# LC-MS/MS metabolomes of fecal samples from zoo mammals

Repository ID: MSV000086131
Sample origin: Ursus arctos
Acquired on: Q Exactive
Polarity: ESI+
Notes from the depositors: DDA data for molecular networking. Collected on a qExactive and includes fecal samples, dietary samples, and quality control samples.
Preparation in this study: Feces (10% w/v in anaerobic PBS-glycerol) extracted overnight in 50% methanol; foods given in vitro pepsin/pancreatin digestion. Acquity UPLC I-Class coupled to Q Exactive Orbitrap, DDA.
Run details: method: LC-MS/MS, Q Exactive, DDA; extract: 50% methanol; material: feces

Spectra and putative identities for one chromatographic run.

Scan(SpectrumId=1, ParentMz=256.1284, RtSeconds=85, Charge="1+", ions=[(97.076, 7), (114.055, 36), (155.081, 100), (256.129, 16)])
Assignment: The ion is C11H18N3O4+. Likely class: Carboxylic acids and derivatives.
Peak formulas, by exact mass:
256.129 C11H18N3O4+ (precursor)
155.081 C7H11N2O2+
114.055 C5H8NO2+
97.076 C5H9N2+

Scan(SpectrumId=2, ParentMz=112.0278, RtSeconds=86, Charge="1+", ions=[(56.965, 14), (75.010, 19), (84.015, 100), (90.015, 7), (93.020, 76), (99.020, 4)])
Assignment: Not annotated.

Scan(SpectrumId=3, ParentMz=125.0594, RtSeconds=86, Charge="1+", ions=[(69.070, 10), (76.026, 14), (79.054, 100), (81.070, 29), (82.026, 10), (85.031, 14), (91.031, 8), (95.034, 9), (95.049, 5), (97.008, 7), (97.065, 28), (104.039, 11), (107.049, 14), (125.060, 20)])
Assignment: The ion is C7H9O2+.
Peak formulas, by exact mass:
125.060 C7H9O2+ (precursor)
107.049 C7H7O+ loss of H2O
97.065 C6H9O+ loss of CO
95.049 C6H7O+ loss of CH2O
81.070 C6H9+ loss of CO2
79.054 C6H7+ loss of CH2O2
69.070 C5H9+ loss of C2O2

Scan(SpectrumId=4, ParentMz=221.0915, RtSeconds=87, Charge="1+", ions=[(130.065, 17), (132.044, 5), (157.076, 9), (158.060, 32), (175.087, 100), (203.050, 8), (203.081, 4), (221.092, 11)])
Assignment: Ion C11H13N2O3+, likely [M+H]+ of C11H12N2O3; structure open.
Peak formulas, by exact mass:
221.092 C11H13N2O3+ (precursor)
203.081 C11H11N2O2+ loss of H2O
175.087 C10H11N2O+ loss of CH2O2
158.060 C10H8NO+ loss of CH5NO2
157.076 C10H9N2+ loss of CH2O2 + H2O
132.044 C8H6NO+ loss of C3H7NO2
130.065 C9H8N+ loss of C2H5NO3
Possible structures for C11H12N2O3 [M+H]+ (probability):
Oxindolylalanine, NC(CC1C(=O)Nc2ccccc21)C(=O)O: 0.50
O=C(O)C1CC2c3ccccc3NOC2N1: 0.04
2-(3-amino-2-oxo-3,4-dihydro-1H-quinolin-4-yl)acetic acid, NC1C(=O)Nc2ccccc2C1CC(=O)O: 0.04
O=C(O)C1CC2(O)c3ccccc3NC2N1: 0.03
not listed: 0.39

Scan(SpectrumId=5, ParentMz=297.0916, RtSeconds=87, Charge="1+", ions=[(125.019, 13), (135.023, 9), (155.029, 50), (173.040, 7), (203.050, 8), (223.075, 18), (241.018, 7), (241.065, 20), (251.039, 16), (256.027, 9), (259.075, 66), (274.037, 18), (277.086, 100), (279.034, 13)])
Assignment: Unknown.

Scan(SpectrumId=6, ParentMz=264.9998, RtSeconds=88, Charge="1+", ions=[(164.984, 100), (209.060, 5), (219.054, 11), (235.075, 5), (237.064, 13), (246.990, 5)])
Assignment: Unassigned.

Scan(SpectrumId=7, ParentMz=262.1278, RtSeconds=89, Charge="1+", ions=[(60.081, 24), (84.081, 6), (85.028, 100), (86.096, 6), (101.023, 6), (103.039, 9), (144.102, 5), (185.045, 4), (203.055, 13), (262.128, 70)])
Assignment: C11H19NO6, seen as [M+H]+: CAR 4:1;O2.
Peak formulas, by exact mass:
262.128 C11H20NO6+ (precursor)
203.055 C8H11O6+ loss of C3H9N
185.045 C8H9O5+ loss of C3H11NO
144.102 C7H14NO2+
103.039 C4H7O3+
101.023 C4H5O3+
85.028 C4H5O2+
60.081 C3H10N+

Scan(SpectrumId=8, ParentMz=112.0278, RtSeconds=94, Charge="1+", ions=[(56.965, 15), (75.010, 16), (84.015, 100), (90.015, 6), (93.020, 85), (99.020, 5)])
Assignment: Not annotated.

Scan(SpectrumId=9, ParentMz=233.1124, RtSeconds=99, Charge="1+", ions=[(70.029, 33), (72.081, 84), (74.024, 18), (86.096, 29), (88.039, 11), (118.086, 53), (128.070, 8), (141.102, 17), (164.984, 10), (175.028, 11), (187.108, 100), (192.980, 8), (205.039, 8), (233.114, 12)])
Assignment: Ion C9H17N2O5+, likely [M+H]+ of C9H16N2O5; structure open.
Peak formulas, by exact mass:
233.114 C9H17N2O5+ (precursor)
187.108 C8H15N2O3+ loss of CH2O2
141.102 C7H13N2O+ loss of C2H4O4
128.070 C6H10NO2+
118.086 C5H12NO2+
88.039 C3H6NO2+
86.096 C5H12N+
74.024 C2H4NO2+
72.081 C4H10N+
70.029 C3H4NO+
Possible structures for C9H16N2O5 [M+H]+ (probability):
CC(C)C(NC(=O)CC(N)C(=O)O)C(=O)O: 0.46
Aspartyl-Valine, CC(C)C(NC(=O)C(N)CC(=O)O)C(=O)O: 0.17
not listed: 0.37

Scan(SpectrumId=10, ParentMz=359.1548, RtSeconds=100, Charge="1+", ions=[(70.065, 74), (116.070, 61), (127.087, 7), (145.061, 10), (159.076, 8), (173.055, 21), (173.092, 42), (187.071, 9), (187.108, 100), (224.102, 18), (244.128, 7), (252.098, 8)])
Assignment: Ion C14H23N4O7+, likely [M+H]+ of C14H22N4O7; structure open.
Peak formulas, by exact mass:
252.098 C11H14N3O4+
244.128 C10H18N3O4+
224.102 C10H14N3O3+
187.108 C8H15N2O3+
187.071 C7H11N2O4+
173.092 C7H13N2O3+
173.055 C6H9N2O4+
159.076 C6H11N2O3+
145.061 C5H9N2O3+
127.087 C6H11N2O+
116.070 C5H10NO2+
70.065 C4H8N+
Possible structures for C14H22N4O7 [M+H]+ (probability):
CC(NC(=O)C1CCCN1C(=O)CNC(=O)C(N)CC(=O)O)C(=O)O (in silico): 0.20
not listed: 0.80

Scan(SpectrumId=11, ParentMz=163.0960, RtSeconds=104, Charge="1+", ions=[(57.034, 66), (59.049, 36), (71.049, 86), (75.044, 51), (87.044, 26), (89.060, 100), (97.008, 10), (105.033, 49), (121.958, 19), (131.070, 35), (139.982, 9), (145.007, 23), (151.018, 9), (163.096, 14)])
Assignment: Ion C7H15O4+, likely [M+H]+ of C7H14O4; structure open.
Peak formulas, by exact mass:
163.096 C7H15O4+ (precursor)
131.070 C6H11O3+ loss of CH4O
89.060 C4H9O2+ loss of C3H6O2
87.044 C4H7O2+ loss of C3H8O2
75.044 C3H7O2+ loss of C4H8O2
71.049 C4H7O+ loss of C3H8O3
59.049 C3H7O+
57.034 C3H5O+

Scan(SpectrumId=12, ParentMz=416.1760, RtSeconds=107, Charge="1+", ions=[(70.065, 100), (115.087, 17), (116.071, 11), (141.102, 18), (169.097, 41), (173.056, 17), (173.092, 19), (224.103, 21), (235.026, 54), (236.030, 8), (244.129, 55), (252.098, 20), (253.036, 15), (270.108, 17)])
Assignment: Ion C16H26N5O8+, likely [M+H]+ of C16H25N5O8; structure open.
Peak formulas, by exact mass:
270.108 C11H16N3O5+
252.098 C11H14N3O4+
244.129 C10H18N3O4+
224.103 C10H14N3O3+
173.092 C7H13N2O3+
173.056 C6H9N2O4+
169.097 C8H13N2O2+
141.102 C7H13N2O+
116.071 C5H10NO2+
115.087 C5H11N2O+
70.065 C4H8N+
Possible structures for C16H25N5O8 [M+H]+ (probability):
CC(NC(=O)C1CCCN1C(=O)CNC(=O)C(N)CC(=O)O)C(=O)NCC(=O)O (in silico): 0.17
not listed: 0.83
